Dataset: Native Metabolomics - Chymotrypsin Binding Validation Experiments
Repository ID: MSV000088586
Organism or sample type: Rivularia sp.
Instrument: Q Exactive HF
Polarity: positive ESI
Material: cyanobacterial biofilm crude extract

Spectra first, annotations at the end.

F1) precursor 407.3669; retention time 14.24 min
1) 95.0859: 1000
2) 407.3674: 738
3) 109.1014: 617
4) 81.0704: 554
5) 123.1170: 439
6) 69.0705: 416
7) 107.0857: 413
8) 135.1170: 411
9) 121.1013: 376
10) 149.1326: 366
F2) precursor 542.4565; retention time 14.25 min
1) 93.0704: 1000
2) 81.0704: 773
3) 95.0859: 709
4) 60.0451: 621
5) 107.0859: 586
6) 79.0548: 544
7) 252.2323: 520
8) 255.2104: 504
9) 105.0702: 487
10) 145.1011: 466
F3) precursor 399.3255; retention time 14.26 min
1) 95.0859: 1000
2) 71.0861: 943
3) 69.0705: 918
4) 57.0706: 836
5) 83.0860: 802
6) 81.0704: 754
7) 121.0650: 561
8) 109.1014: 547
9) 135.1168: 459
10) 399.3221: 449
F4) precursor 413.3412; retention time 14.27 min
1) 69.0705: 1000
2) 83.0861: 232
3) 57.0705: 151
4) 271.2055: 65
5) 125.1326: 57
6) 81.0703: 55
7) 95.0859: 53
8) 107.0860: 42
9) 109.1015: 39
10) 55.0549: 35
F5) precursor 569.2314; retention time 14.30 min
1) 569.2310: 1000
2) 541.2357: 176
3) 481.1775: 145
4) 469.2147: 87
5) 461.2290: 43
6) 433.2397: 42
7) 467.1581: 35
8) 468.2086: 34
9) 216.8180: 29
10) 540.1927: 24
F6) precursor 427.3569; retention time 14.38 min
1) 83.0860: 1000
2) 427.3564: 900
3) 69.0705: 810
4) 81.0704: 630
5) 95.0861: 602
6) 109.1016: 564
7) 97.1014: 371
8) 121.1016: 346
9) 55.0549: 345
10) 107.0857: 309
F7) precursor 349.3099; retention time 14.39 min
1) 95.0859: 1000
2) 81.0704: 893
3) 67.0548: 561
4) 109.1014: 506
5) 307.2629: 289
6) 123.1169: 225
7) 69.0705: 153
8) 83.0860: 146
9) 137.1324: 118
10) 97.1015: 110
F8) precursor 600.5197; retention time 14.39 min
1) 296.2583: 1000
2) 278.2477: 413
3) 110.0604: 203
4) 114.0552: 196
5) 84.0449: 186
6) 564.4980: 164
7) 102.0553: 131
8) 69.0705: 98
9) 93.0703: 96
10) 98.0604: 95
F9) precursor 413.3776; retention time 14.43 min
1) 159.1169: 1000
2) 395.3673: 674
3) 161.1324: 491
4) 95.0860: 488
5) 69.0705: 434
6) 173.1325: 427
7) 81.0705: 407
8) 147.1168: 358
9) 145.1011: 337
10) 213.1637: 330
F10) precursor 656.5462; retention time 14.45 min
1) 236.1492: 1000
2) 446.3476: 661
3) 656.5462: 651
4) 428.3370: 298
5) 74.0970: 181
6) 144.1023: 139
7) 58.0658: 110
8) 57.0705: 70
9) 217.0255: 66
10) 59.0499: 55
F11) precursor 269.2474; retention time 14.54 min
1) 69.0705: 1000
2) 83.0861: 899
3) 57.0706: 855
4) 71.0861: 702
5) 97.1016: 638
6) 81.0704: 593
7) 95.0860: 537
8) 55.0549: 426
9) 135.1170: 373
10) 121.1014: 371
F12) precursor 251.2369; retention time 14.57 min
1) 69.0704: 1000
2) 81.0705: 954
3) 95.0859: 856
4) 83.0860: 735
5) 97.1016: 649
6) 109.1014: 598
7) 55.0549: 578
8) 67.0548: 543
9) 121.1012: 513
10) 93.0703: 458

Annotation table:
F1 (407.3669): Ion formula C30H47+; adduct and structure open.
Peak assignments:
407.3674 = C30H47+ (precursor)
149.1326 = C11H17+
135.1170 = C10H15+
123.1170 = C9H15+
121.1013 = C9H13+
109.1014 = C8H13+
107.0857 = C8H11+
95.0859 = C7H11+
81.0704 = C6H9+
69.0705 = C5H9+
F2 (542.4565): Ion formula probably C35H60NO3+.
Peak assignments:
255.2104 = C19H27+
252.2323 = C16H30NO+
145.1011 = C11H13+
107.0859 = C8H11+
105.0702 = C8H9+
95.0859 = C7H11+
93.0704 = C7H9+
81.0704 = C6H9+
79.0548 = C6H7+
60.0451 = C2H6NO+
F3 (399.3255): Ion formula C27H43O2+; adduct and structure open.
Peak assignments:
399.3221 = C27H43O2+ (precursor)
135.1168 = C10H15+
121.0650 = C8H9O+
109.1014 = C8H13+
95.0859 = C7H11+
83.0860 = C6H11+
81.0704 = C6H9+
71.0861 = C5H11+
69.0705 = C5H9+
57.0706 = C4H9+
F4 (413.3412): Ion C28H45O2+, likely [M+H]+ of C28H44O2; structure open.
Peak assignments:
271.2055 = C19H27O+
125.1326 = C9H17+
107.0860 = C8H11+
95.0859 = C7H11+
83.0861 = C6H11+
81.0703 = C6H9+
69.0705 = C5H9+
57.0705 = C4H9+
F5 (569.2314): Unknown.
F6 (427.3569): Ion formula C29H47O2+; adduct and structure open. Class: Steroids and steroid derivatives.
Peak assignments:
427.3564 = C29H47O2+ (precursor)
121.1016 = C9H13+
109.1016 = C8H13+
107.0857 = C8H11+
97.1014 = C7H13+
95.0861 = C7H11+
83.0860 = C6H11+
81.0704 = C6H9+
69.0705 = C5H9+
55.0549 = C4H7+
F7 (349.3099): Ion formula C23H41O2+; adduct and structure open.
Peak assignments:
137.1324 = C10H17+
123.1169 = C9H15+
109.1014 = C8H13+
97.1015 = C7H13+
95.0859 = C7H11+
83.0860 = C6H11+
81.0704 = C6H9+
69.0705 = C5H9+
67.0548 = C5H7+
F8 (600.5197): Ion formula probably C35H70NO6+.
Peak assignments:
296.2583 = C18H34NO2+
278.2477 = C18H32NO+
114.0552 = C5H8NO2+
110.0604 = C6H8NO+
102.0553 = C4H8NO2+
98.0604 = C5H8NO+
93.0703 = C7H9+
84.0449 = C4H6NO+
69.0705 = C5H9+
F9 (413.3776): Level 3: related to the [M+H-H2O]+ ion of 7alpha-Hydroxycholesterol, CC(C)CCCC(C)C1CCC2C3C(O)C=C4CC(O)CCC4(C)C3CCC12C, with +C2H4 (+28.0313 Da). That gives C29H49O+.
Peak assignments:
395.3673 = C29H47+ loss of H2O
213.1637 = C16H21+
173.1325 = C13H17+
161.1324 = C12H17+
159.1169 = C12H15+
147.1168 = C11H15+
145.1011 = C11H13+
95.0860 = C7H11+
81.0705 = C6H9+
69.0705 = C5H9+
F10 (656.5462): DGTS 28:0, C38H73NO7, [M+H]+; DGTS or DGTA betaine lipid by its class-specific fragments.
Peak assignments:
656.5462 = C38H74NO7+ (precursor)
446.3476 = C24H48NO6+
428.3370 = C24H46NO5+
236.1492 = C10H22NO5+
144.1023 = C7H14NO2+
74.0970 = C4H12N+
59.0499 = C3H7O+
58.0658 = C3H8N+
57.0705 = C4H9+
F11 (269.2474): Ion formula C17H33O2+; adduct and structure open.
Structure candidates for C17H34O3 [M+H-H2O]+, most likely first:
methyl 7-hydroxyhexadecanoate, CCCCCCCCCC(O)CCCCCC(=O)OC (0.07)
methyl 10-hydroxyhexadecanoate, CCCCCCC(O)CCCCCCCCC(=O)OC (0.07)
methyl 8-hydroxyhexadecanoate, CCCCCCCCC(O)CCCCCCC(=O)OC (0.06)
methyl 6-hydroxyhexadecanoate, CCCCCCCCCCC(O)CCCCC(=O)OC (0.05)
methyl 9-hydroxyhexadecanoate, CCCCCCCC(O)CCCCCCCC(=O)OC (0.03)
none of these (0.72)
Peak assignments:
135.1170 = C10H15+
121.1014 = C9H13+
97.1016 = C7H13+
95.0860 = C7H11+
83.0861 = C6H11+
81.0704 = C6H9+
71.0861 = C5H11+
69.0705 = C5H9+
57.0706 = C4H9+
55.0549 = C4H7+
F12 (251.2369): Ion formula C17H31O+; adduct and structure open.
Peak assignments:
121.1012 = C9H13+
109.1014 = C8H13+
97.1016 = C7H13+
95.0859 = C7H11+
93.0703 = C7H9+
83.0860 = C6H11+
81.0705 = C6H9+
69.0704 = C5H9+
67.0548 = C5H7+
55.0549 = C4H7+
